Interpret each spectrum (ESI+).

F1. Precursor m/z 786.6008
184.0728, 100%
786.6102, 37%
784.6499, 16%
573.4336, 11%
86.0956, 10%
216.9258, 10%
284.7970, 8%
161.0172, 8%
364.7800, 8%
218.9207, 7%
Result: Level 3: PC 36:2 | C44H84NO8P | [M+H]+. Sum composition; the individual chains are not resolved. Eluted at 7.4 min.
Peak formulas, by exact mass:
m/z 184.0728 C5H15NO4P+
m/z 86.0956 C5H12N+

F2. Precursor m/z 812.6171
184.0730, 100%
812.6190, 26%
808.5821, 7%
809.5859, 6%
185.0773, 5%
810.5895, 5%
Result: Fragments are those of a phosphatidylcholine. Mass fits PC 38:3, C46H86NO8P, as [M+H]+. Eluted at 6.0 min.

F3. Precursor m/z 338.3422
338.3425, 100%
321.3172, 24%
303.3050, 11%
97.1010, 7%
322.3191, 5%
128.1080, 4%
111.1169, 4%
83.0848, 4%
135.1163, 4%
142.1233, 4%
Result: C22H43NO, seen as [M+H]+: FA 22:1 amide. Double-bond position and branching are not determined. Eluted at 5.9 min.
Peak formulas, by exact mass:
m/z 338.3425 precursor
m/z 321.3172 C22H41O+ (NH3 lost)
m/z 303.3050 C22H39+ (H2O + NH3 lost)
m/z 142.1233 C8H16NO+
m/z 135.1163 C10H15+
m/z 128.1080 C7H14NO+
m/z 111.1169 C8H15+
m/z 97.1010 C7H13+
m/z 83.0848 C6H11+

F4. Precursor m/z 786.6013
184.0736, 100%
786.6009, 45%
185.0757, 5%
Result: The ion is C44H85NO8P+. Estimated probability 0.99. Eluted at 6.0 min.

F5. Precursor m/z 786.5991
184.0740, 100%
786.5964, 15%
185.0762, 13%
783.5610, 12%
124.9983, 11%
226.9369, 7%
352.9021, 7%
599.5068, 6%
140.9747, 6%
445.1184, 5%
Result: The ion is C44H85NO8P+. Estimated probability 0.97. Eluted at 7.4 min.
Peak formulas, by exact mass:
m/z 786.5964 precursor
m/z 124.9983 C2H6O4P+

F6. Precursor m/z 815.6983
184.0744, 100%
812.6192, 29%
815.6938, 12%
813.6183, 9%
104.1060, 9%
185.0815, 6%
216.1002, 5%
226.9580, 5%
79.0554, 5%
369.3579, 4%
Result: sphingomyelin; SM 42:1;O2; C47H95N2O6P; [M+H]+. Only the total of carbons and double bonds is known. Eluted at 7.4 min.
Peak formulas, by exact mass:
m/z 815.6938 precursor
m/z 104.1060 C5H14NO+
m/z 79.0554 C6H7+

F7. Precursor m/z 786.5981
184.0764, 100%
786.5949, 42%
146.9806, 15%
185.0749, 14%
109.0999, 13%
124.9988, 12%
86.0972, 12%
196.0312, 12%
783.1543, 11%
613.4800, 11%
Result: The ion is C44H85NO8P+. Estimated probability 0.92. Eluted at 7.3 min.
Peak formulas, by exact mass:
m/z 786.5949 precursor
m/z 613.4800 C32H70O8P+
m/z 184.0764 C12H10NO+
m/z 124.9988 C2H6O4P+
m/z 109.0999 C8H13+
m/z 86.0972 C5H12N+

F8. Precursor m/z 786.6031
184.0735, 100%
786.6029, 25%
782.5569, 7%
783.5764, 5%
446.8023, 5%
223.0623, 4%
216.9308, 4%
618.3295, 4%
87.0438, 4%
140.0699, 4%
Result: [M+H]+ of PC 36:2, C44H84NO8P (rule-based lipid annotation). Only the total of carbons and double bonds is known. Eluted at 7.4 min.

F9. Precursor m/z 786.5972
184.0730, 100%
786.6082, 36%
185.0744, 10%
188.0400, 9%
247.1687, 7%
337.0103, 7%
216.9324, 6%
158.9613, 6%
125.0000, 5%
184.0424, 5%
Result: [M+H]+ of PC 36:2, C44H84NO8P (rule-based lipid annotation). Eluted at 7.4 min.
Peak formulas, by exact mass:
m/z 247.1687 C16H23O2+
m/z 125.0000 C2H6O4P+

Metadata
Sample origin: Homo sapiens
Acquired on: maXis
Data set: DrugMetabolism
Keywords: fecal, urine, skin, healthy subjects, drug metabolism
